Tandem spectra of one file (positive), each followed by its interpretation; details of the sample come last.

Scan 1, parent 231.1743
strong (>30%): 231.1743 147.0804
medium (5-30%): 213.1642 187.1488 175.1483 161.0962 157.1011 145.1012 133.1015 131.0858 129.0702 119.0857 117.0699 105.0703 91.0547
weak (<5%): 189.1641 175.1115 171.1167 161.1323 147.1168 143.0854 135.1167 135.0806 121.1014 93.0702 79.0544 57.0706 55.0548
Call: The ion is C16H23O+. Confidence 1.00. Retention time: 11.0 min.
Annotated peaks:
  55.0548: C4H7+
  57.0706: C4H9+
  79.0544: C6H7+
  91.0547: C7H7+
  93.0702: C7H9+
  105.0703: C8H9+
  117.0699: C9H9+
  119.0857: C9H11+
  121.1014: C9H13+
  129.0702: C10H9+
  131.0858: C10H11+
  133.1015: C10H13+ loss of C6H10O
  135.0806: C9H11O+ loss of C7H12
  135.1167: C10H15+ loss of C6H8O
  143.0854: C11H11+ loss of C5H12O
  145.1012: C11H13+ loss of C5H10O
  147.0804: C10H11O+ loss of C6H12
  147.1168: C11H15+ loss of C5H8O
  157.1011: C12H13+ loss of C4H10O
  161.0962: C11H13O+ loss of C5H10
  161.1323: C12H17+ loss of C4H6O
  171.1167: C13H15+ loss of C3H8O
  175.1115: C12H15O+ loss of C4H8
  175.1483: C13H19+ loss of C3H4O
  187.1488: C14H19+ loss of C2H4O
  189.1641: C14H21+ loss of C2H2O
  213.1642: C16H21+ loss of H2O
  231.1743: C16H23O+ (precursor)

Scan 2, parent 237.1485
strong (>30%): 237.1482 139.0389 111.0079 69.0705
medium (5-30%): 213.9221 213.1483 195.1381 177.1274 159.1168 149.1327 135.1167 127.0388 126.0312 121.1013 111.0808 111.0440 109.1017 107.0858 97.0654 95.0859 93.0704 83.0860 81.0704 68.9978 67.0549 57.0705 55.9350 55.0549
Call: The ion is C14H21O3+. Confidence 1.00. Retention time: 11.0 min.
Annotated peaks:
  55.0549: C4H7+
  57.0705: C4H9+
  67.0549: C5H7+
  68.9978: C3HO2+
  69.0705: C5H9+
  81.0704: C6H9+
  83.0860: C6H11+
  93.0704: C7H9+
  95.0859: C7H11+
  97.0654: C6H9O+
  107.0858: C8H11+
  109.1017: C8H13+
  111.0079: C5H3O3+
  111.0440: C6H7O2+
  111.0808: C7H11O+
  121.1013: C9H13+
  126.0312: C6H6O3+•
  127.0388: C6H7O3+
  135.1167: C10H15+
  139.0389: C7H7O3+ loss of C7H14
  149.1327: C11H17+ loss of C3H4O3
  159.1168: C12H15+ loss of C2H6O3
  177.1274: C12H17O+ loss of C2H4O2
  195.1381: C12H19O2+ loss of C2H2O
  237.1482: C14H21O3+ (precursor)
Ranked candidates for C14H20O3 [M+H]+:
  4-hydroxy-6-(non-8-en-1-yl)-pyran-2-one, C=CCCCCCCCc1cc(O)cc(=O)o1: 18%
  other: 82%

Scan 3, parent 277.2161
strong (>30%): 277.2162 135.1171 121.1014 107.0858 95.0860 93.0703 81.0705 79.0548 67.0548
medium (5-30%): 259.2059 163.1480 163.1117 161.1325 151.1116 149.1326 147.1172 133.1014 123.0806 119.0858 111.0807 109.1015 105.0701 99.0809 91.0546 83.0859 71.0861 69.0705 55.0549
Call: The ion is C18H29O2+. Confidence 1.00. Retention time: 11.0 min.
Annotated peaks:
  55.0549: C4H7+
  67.0548: C5H7+
  69.0705: C5H9+
  71.0861: C5H11+
  79.0548: C6H7+
  81.0705: C6H9+
  83.0859: C6H11+
  91.0546: C7H7+
  93.0703: C7H9+
  95.0860: C7H11+
  99.0809: C6H11O+
  105.0701: C8H9+
  107.0858: C8H11+
  109.1015: C8H13+
  111.0807: C7H11O+
  119.0858: C9H11+
  121.1014: C9H13+
  123.0806: C8H11O+
  133.1014: C10H13+
  135.1171: C10H15+
  147.1172: C11H15+
  149.1326: C11H17+
  151.1116: C10H15O+
  161.1325: C12H17+
  163.1117: C11H15O+
  163.1480: C12H19+
  259.2059: C18H27O+ loss of H2O
  277.2162: C18H29O2+ (precursor)

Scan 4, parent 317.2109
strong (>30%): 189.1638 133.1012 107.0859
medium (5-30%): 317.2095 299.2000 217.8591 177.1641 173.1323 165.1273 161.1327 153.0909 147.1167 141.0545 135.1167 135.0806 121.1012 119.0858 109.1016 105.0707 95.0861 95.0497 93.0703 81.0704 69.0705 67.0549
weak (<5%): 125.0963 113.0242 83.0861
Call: The ion is C20H29O3+. Confidence 1.00. Retention time: 11.1 min.
Annotated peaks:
  67.0549: C5H7+
  69.0705: C5H9+
  81.0704: C6H9+
  83.0861: C6H11+
  93.0703: C7H9+
  95.0497: C6H7O+
  95.0861: C7H11+
  105.0707: C8H9+
  107.0859: C8H11+
  109.1016: C8H13+
  113.0242: C5H5O3+
  119.0858: C9H11+
  121.1012: C9H13+
  125.0963: C8H13O+
  133.1012: C10H13+
  135.0806: C9H11O+
  135.1167: C10H15+
  141.0545: C7H9O3+
  147.1167: C11H15+
  153.0909: C9H13O2+
  161.1327: C12H17+
  165.1273: C11H17O+
  173.1323: C13H17+
  177.1641: C13H21+
  189.1638: C14H21+
  317.2095: C20H29O3+ (precursor)

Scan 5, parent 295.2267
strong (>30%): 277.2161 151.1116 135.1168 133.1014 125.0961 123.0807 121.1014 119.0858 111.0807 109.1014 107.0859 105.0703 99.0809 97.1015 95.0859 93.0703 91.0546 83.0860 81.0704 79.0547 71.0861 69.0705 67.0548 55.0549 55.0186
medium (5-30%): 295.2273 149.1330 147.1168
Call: The ion is C18H31O3+. Confidence 1.00. Retention time: 11.1 min.
Annotated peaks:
  55.0186: C3H3O+
  55.0549: C4H7+
  67.0548: C5H7+
  69.0705: C5H9+
  71.0861: C5H11+
  79.0547: C6H7+
  81.0704: C6H9+
  83.0860: C6H11+
  91.0546: C7H7+
  93.0703: C7H9+
  95.0859: C7H11+
  97.1015: C7H13+
  99.0809: C6H11O+
  105.0703: C8H9+
  107.0859: C8H11+
  109.1014: C8H13+
  111.0807: C7H11O+
  119.0858: C9H11+
  121.1014: C9H13+
  123.0807: C8H11O+
  125.0961: C8H13O+
  133.1014: C10H13+
  135.1168: C10H15+
  147.1168: C11H15+
  149.1330: C11H17+
  151.1116: C10H15O+
  277.2161: C18H29O2+ loss of H2O
  295.2273: C18H31O3+ (precursor)

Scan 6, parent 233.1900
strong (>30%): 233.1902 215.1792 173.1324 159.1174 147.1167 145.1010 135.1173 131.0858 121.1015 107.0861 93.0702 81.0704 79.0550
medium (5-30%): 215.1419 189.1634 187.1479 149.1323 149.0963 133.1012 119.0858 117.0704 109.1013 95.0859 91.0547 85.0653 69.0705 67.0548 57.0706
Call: The ion is C16H25O+. Confidence 1.00. Retention time: 11.1 min.
Annotated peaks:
  57.0706: C4H9+
  67.0548: C5H7+
  69.0705: C5H9+
  79.0550: C6H7+
  81.0704: C6H9+
  85.0653: C5H9O+
  91.0547: C7H7+
  93.0702: C7H9+
  95.0859: C7H11+
  107.0861: C8H11+
  109.1013: C8H13+
  117.0704: C9H9+
  119.0858: C9H11+
  121.1015: C9H13+
  131.0858: C10H11+
  133.1012: C10H13+
  135.1173: C10H15+ loss of C6H10O
  145.1010: C11H13+ loss of C5H12O
  147.1167: C11H15+ loss of C5H10O
  149.0963: C10H13O+ loss of C6H12
  149.1323: C11H17+ loss of C5H8O
  159.1174: C12H15+ loss of C4H10O
  173.1324: C13H17+ loss of C3H8O
  187.1479: C14H19+ loss of C2H6O
  189.1634: C14H21+ loss of C2H4O
  215.1792: C16H23+ loss of H2O
  233.1902: C16H25O+ (precursor)

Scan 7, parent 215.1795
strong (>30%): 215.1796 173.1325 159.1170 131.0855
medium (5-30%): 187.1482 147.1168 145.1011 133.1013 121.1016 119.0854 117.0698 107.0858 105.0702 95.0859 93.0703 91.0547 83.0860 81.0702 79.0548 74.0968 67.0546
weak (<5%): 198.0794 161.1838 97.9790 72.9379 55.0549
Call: The ion is C16H23+. Confidence 1.00. May be an in-source fragment of scan 6. Retention time: 11.1 min.
Annotated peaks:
  55.0549: C4H7+
  67.0546: C5H7+
  79.0548: C6H7+
  81.0702: C6H9+
  83.0860: C6H11+
  91.0547: C7H7+
  93.0703: C7H9+
  95.0859: C7H11+
  105.0702: C8H9+
  107.0858: C8H11+
  117.0698: C9H9+ loss of C7H14
  119.0854: C9H11+ loss of C7H12
  121.1016: C9H13+ loss of C7H10
  131.0855: C10H11+ loss of C6H12
  133.1013: C10H13+ loss of C6H10
  145.1011: C11H13+ loss of C5H10
  147.1168: C11H15+ loss of C5H8
  159.1170: C12H15+ loss of C4H8
  173.1325: C13H17+ loss of C3H6
  187.1482: C14H19+ loss of C2H4
  215.1796: C16H23+ (precursor)

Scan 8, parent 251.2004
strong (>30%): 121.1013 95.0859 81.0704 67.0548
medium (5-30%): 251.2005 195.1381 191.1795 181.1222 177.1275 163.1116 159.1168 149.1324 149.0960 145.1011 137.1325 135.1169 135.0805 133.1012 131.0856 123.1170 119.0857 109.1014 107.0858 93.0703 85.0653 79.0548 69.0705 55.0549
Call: The ion is C16H27O2+. Likely class: Fatty Acyls. Confidence 1.00. Retention time: 11.1 min.
Annotated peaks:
  55.0549: C4H7+
  67.0548: C5H7+
  69.0705: C5H9+
  79.0548: C6H7+
  81.0704: C6H9+
  85.0653: C5H9O+
  93.0703: C7H9+
  95.0859: C7H11+
  107.0858: C8H11+
  109.1014: C8H13+
  119.0857: C9H11+
  121.1013: C9H13+
  123.1170: C9H15+
  131.0856: C10H11+
  133.1012: C10H13+
  135.0805: C9H11O+
  135.1169: C10H15+
  137.1325: C10H17+
  149.0960: C10H13O+
  149.1324: C11H17+
  163.1116: C11H15O+ loss of C5H12O
  177.1275: C12H17O+ loss of C4H10O
  181.1222: C11H17O2+ loss of C5H10
  191.1795: C14H23+ loss of C2H4O2
  195.1381: C12H19O2+ loss of C4H8
  251.2005: C16H27O2+ (precursor)

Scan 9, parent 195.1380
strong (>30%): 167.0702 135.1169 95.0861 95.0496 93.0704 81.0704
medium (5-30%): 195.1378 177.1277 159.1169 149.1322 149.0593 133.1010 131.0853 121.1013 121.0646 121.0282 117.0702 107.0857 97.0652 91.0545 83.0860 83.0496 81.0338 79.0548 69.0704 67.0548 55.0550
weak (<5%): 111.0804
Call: The ion is C12H19O2+. Confidence 1.00. Retention time: 11.1 min.
Annotated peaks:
  55.0550: C4H7+
  67.0548: C5H7+
  69.0704: C5H9+
  79.0548: C6H7+
  81.0338: C5H5O+
  81.0704: C6H9+
  83.0496: C5H7O+
  83.0860: C6H11+
  91.0545: C7H7+
  93.0704: C7H9+
  95.0496: C6H7O+
  95.0861: C7H11+
  97.0652: C6H9O+ loss of C6H10O
  107.0857: C8H11+ loss of C4H8O2
  111.0804: C7H11O+ loss of C5H8O
  117.0702: C9H9+ loss of C3H10O2
  121.0646: C8H9O+ loss of C4H10O
  121.1013: C9H13+ loss of C3H6O2
  131.0853: C10H11+ loss of C2H8O2
  133.1010: C10H13+ loss of C2H6O2
  135.1169: C10H15+ loss of C2H4O2
  149.1322: C11H17+ loss of CH2O2
  159.1169: C12H15+ loss of 2 H2O
  177.1277: C12H17O+ loss of H2O
  195.1378: C12H19O2+ (precursor)

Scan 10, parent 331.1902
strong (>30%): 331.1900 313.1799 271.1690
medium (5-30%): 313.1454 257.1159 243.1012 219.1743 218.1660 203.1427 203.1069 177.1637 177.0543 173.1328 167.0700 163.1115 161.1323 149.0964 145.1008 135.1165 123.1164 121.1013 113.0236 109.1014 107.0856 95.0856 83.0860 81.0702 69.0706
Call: The ion is C20H27O4+. Confidence 0.99. Retention time: 11.2 min.
Annotated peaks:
  69.0706: C5H9+
  81.0702: C6H9+
  83.0860: C6H11+
  95.0856: C7H11+
  107.0856: C8H11+
  109.1014: C8H13+
  113.0236: C5H5O3+
  121.1013: C9H13+
  123.1164: C9H15+
  135.1165: C10H15+
  145.1008: C11H13+
  149.0964: C10H13O+
  161.1323: C12H17+
  163.1115: C11H15O+
  167.0700: C9H11O3+
  173.1328: C13H17+
  177.0543: C10H9O3+
  177.1637: C13H21+
  203.1069: C13H15O2+
  203.1427: C14H19O+
  218.1660: C15H22O+•
  219.1743: C15H23O+
  243.1012: C15H15O3+ loss of C5H12O
  271.1690: C18H23O2+ loss of C2H4O2
  313.1799: C20H25O3+ loss of H2O
  331.1900: C20H27O4+ (precursor)

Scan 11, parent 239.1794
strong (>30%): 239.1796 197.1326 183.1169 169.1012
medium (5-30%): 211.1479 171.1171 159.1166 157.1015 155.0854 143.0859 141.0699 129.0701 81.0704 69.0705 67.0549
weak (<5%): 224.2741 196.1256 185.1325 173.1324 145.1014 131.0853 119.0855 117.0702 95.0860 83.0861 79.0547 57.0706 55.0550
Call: The ion is C18H23+. Confidence 0.98. Retention time: 11.2 min.
Annotated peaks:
  55.0550: C4H7+
  57.0706: C4H9+
  67.0549: C5H7+
  69.0705: C5H9+
  79.0547: C6H7+
  81.0704: C6H9+
  83.0861: C6H11+
  95.0860: C7H11+
  117.0702: C9H9+
  119.0855: C9H11+
  129.0701: C10H9+
  131.0853: C10H11+
  141.0699: C11H9+ loss of C7H14
  143.0859: C11H11+ loss of C7H12
  145.1014: C11H13+ loss of C7H10
  155.0854: C12H11+ loss of C6H12
  157.1015: C12H13+ loss of C6H10
  159.1166: C12H15+ loss of C6H8
  169.1012: C13H13+ loss of C5H10
  171.1171: C13H15+ loss of C5H8
  173.1324: C13H17+ loss of C5H6
  183.1169: C14H15+ loss of C4H8
  185.1325: C14H17+ loss of C4H6
  197.1326: C15H17+ loss of C3H6
  211.1479: C16H19+ loss of C2H4
  239.1796: C18H23+ (precursor)

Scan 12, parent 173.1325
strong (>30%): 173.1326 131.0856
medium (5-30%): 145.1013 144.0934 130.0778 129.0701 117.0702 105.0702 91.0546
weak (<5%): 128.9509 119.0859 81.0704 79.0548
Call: The ion is C13H17+. Confidence 0.99. Possibly an in-source product of scan 7. Retention time: 11.2 min.
Annotated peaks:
  91.0546: C7H7+ loss of C6H10
  105.0702: C8H9+ loss of C5H8
  117.0702: C9H9+ loss of C4H8
  129.0701: C10H9+ loss of C3H8
  130.0778: C10H10+•
  131.0856: C10H11+ loss of C3H6
  145.1013: C11H13+ loss of C2H4
  173.1326: C13H17+ (precursor)

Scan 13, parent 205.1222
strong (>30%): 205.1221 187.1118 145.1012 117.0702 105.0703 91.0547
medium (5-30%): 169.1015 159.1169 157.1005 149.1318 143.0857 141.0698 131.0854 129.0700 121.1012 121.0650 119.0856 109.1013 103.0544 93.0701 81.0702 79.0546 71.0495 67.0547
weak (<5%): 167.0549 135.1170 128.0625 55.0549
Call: The ion is C13H17O2+. Confidence 0.99. Retention time: 11.2 min.
Annotated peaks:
  55.0549: C4H7+
  67.0547: C5H7+
  71.0495: C4H7O+
  79.0546: C6H7+
  81.0702: C6H9+
  91.0547: C7H7+
  93.0701: C7H9+
  103.0544: C8H7+
  105.0703: C8H9+
  109.1013: C8H13+ loss of C5H4O2
  117.0702: C9H9+ loss of C4H8O2
  119.0856: C9H11+ loss of C4H6O2
  121.0650: C8H9O+ loss of C5H8O
  121.1012: C9H13+ loss of C4H4O2
  129.0700: C10H9+ loss of C3H8O2
  131.0854: C10H11+ loss of C3H6O2
  135.1170: C10H15+ loss of C3H2O2
  141.0698: C11H9+ loss of C2H8O2
  143.0857: C11H11+ loss of C2H6O2
  145.1012: C11H13+ loss of C2H4O2
  149.1318: C11H17+ loss of C2O2
  157.1005: C12H13+ loss of CH4O2
  159.1169: C12H15+ loss of CH2O2
  169.1015: C13H13+ loss of 2 H2O
  187.1118: C13H15O+ loss of H2O
  205.1221: C13H17O2+ (precursor)

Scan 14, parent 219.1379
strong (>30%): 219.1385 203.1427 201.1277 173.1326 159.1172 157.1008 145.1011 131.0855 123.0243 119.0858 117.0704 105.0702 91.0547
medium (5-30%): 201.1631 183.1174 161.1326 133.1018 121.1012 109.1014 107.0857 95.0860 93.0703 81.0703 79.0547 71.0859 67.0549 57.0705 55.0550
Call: The ion is C14H19O2+. Confidence 0.99. Retention time: 11.2 min.
Annotated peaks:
  55.0550: C4H7+
  57.0705: C4H9+
  67.0549: C5H7+
  71.0859: C5H11+
  79.0547: C6H7+
  81.0703: C6H9+
  91.0547: C7H7+
  93.0703: C7H9+
  95.0860: C7H11+
  105.0702: C8H9+
  107.0857: C8H11+
  109.1014: C8H13+
  117.0704: C9H9+
  119.0858: C9H11+
  121.1012: C9H13+ loss of C5H6O2
  131.0855: C10H11+ loss of C4H8O2
  133.1018: C10H13+ loss of C4H6O2
  145.1011: C11H13+ loss of C3H6O2
  157.1008: C12H13+ loss of C2H6O2
  159.1172: C12H15+ loss of C2H4O2
  161.1326: C12H17+ loss of C2H2O2
  173.1326: C13H17+ loss of CH2O2
  183.1174: C14H15+ loss of 2 H2O
  201.1277: C14H17O+ loss of H2O
  219.1385: C14H19O2+ (precursor)

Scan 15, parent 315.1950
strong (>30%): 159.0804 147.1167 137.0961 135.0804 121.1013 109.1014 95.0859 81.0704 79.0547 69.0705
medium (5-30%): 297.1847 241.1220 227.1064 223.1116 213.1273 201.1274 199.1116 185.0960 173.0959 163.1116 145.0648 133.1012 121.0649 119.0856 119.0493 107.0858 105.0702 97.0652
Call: [M+H]+ of 4-Oxoretinoic acid (C20H26O3); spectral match. CC(C=CC1=C(C)C(=O)CCC1(C)C)=CC=CC(C)=CC(=O)O. Retention time: 11.3 min.
Annotated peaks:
  69.0705: C5H9+
  79.0547: C6H7+
  81.0704: C6H9+
  95.0859: C7H11+
  97.0652: C6H9O+
  105.0702: C8H9+
  109.1014: C8H13+
  119.0493: C8H7O+
  121.0649: C8H9O+
  121.1013: C9H13+
  133.1012: C10H13+
  135.0804: C9H11O+
  137.0961: C9H13O+ (*C1=C(C)C(=O)CCC1(C)C)
  145.0648: C10H9O+
  147.1167: C11H15+
  159.0804: C11H11O+
  163.1116: C11H15O+ (*C=CC1=C(C)C(=O)CCC1(C)C)
  173.0959: C12H13O+
  185.0960: C13H13O+
  199.1116: C14H15O+
  201.1274: C14H17O+
  213.1273: C15H17O+
  227.1064: C15H15O2+ loss of C5H12O
  241.1220: C16H17O2+ loss of C4H10O
  297.1847: C20H25O2+ loss of H2O

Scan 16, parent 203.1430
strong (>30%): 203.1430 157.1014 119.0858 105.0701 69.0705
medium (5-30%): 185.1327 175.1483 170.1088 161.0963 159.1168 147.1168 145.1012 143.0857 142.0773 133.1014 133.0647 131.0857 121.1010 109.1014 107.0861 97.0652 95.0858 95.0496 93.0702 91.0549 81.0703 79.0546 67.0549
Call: The ion is C14H19O+. Possibly formed in the source. Confidence 1.00. Retention time: 11.3 min.
Annotated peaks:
  67.0549: C5H7+
  69.0705: C5H9+
  79.0546: C6H7+
  81.0703: C6H9+
  91.0549: C7H7+
  93.0702: C7H9+
  95.0496: C6H7O+
  95.0858: C7H11+
  97.0652: C6H9O+
  105.0701: C8H9+ loss of C6H10O
  107.0861: C8H11+ loss of C6H8O
  109.1014: C8H13+ loss of C6H6O
  119.0858: C9H11+ loss of C5H8O
  121.1010: C9H13+ loss of C5H6O
  131.0857: C10H11+ loss of C4H8O
  133.0647: C9H9O+ loss of C5H10
  133.1014: C10H13+ loss of C4H6O
  142.0773: C11H10+•
  143.0857: C11H11+ loss of C3H8O
  145.1012: C11H13+ loss of C3H6O
  147.1168: C11H15+ loss of C3H4O
  157.1014: C12H13+ loss of C2H6O
  159.1168: C12H15+ loss of C2H4O
  161.0963: C11H13O+ loss of C3H6
  170.1088: C13H14+•
  175.1483: C13H19+ loss of CO
  185.1327: C14H17+ loss of H2O
  203.1430: C14H19O+ (precursor)

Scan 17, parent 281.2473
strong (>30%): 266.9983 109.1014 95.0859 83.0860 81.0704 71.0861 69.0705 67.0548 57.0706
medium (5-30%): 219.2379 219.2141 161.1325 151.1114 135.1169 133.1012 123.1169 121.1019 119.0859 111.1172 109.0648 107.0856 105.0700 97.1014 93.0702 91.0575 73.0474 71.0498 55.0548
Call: The ion is C18H33O2+. Confidence 1.00. Retention time: 11.3 min.
Annotated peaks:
  55.0548: C4H7+
  57.0706: C4H9+
  67.0548: C5H7+
  69.0705: C5H9+
  71.0498: C4H7O+
  71.0861: C5H11+
  81.0704: C6H9+
  83.0860: C6H11+
  93.0702: C7H9+
  95.0859: C7H11+
  97.1014: C7H13+
  105.0700: C8H9+
  107.0856: C8H11+
  109.0648: C7H9O+
  109.1014: C8H13+
  111.1172: C8H15+
  119.0859: C9H11+
  121.1019: C9H13+
  123.1169: C9H15+
  133.1012: C10H13+
  135.1169: C10H15+
  151.1114: C10H15O+

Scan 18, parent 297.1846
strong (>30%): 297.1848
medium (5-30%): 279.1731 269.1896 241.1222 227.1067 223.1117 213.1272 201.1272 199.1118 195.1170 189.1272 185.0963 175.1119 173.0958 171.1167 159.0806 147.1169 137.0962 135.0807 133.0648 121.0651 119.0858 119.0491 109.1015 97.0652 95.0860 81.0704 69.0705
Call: The ion is C20H25O2+. Confidence 1.00. Co-elutes with scan 15, which gives this ion as a fragment: possibly formed in the source. Retention time: 11.3 min.
Annotated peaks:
  69.0705: C5H9+
  81.0704: C6H9+
  95.0860: C7H11+
  97.0652: C6H9O+
  109.1015: C8H13+
  119.0491: C8H7O+
  119.0858: C9H11+
  121.0651: C8H9O+
  133.0648: C9H9O+
  135.0807: C9H11O+
  137.0962: C9H13O+
  147.1169: C11H15+
  159.0806: C11H11O+
  171.1167: C13H15+
  173.0958: C12H13O+
  175.1119: C12H15O+
  185.0963: C13H13O+
  189.1272: C13H17O+
  195.1170: C15H15+
  199.1118: C14H15O+ loss of C6H10O
  201.1272: C14H17O+ loss of C6H8O
  213.1272: C15H17O+ loss of C5H8O
  223.1117: C16H15O+ loss of C4H10O
  227.1067: C15H15O2+ loss of C5H10
  241.1222: C16H17O2+ loss of C4H8
  269.1896: C19H25O+ loss of CO
  297.1848: C20H25O2+ (precursor)

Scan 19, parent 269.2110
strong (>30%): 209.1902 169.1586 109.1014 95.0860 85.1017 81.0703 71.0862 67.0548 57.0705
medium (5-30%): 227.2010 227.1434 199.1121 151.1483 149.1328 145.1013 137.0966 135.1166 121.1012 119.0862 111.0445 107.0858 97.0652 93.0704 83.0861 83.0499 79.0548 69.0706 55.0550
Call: The ion is C16H29O3+. Confidence 1.00. Retention time: 11.4 min.
Annotated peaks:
  55.0550: C4H7+
  57.0705: C4H9+
  67.0548: C5H7+
  69.0706: C5H9+
  71.0862: C5H11+
  79.0548: C6H7+
  81.0703: C6H9+
  83.0499: C5H7O+
  83.0861: C6H11+
  85.1017: C6H13+
  93.0704: C7H9+
  95.0860: C7H11+
  97.0652: C6H9O+
  107.0858: C8H11+
  109.1014: C8H13+
  111.0445: C6H7O2+
  119.0862: C9H11+
  121.1012: C9H13+
  135.1166: C10H15+
  137.0966: C9H13O+
  145.1013: C11H13+
  149.1328: C11H17+
  151.1483: C11H19+
  169.1586: C11H21O+
  209.1902: C14H25O+ loss of C2H4O2
  227.2010: C14H27O2+ loss of C2H2O

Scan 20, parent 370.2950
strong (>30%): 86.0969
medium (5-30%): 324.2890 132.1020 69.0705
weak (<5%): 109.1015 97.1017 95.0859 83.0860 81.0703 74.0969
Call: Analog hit: 3-hydroxylauroyl leucine | CCCCCCCCCC(O)CC(=O)NC(CC(C)C)C(=O)O | [M+H-H2O]+ | delta +58.0419 | +C3H6O. (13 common, 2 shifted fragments) That gives C21H40NO4+. Retention time: 11.4 min.
Annotated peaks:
  69.0705: C5H9+
  81.0703: C6H9+
  83.0860: C6H11+
  86.0969: C5H12N+
  95.0859: C7H11+
  97.1017: C7H13+
  109.1015: C8H13+
  132.1020: C6H14NO2+

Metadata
Species: Calothrix sp. PCC 6303
Acquired on: Q Exactive HF
Sample: extract: solid phase extraction; setting: shaking flask culture; material: culture supernatant
Title: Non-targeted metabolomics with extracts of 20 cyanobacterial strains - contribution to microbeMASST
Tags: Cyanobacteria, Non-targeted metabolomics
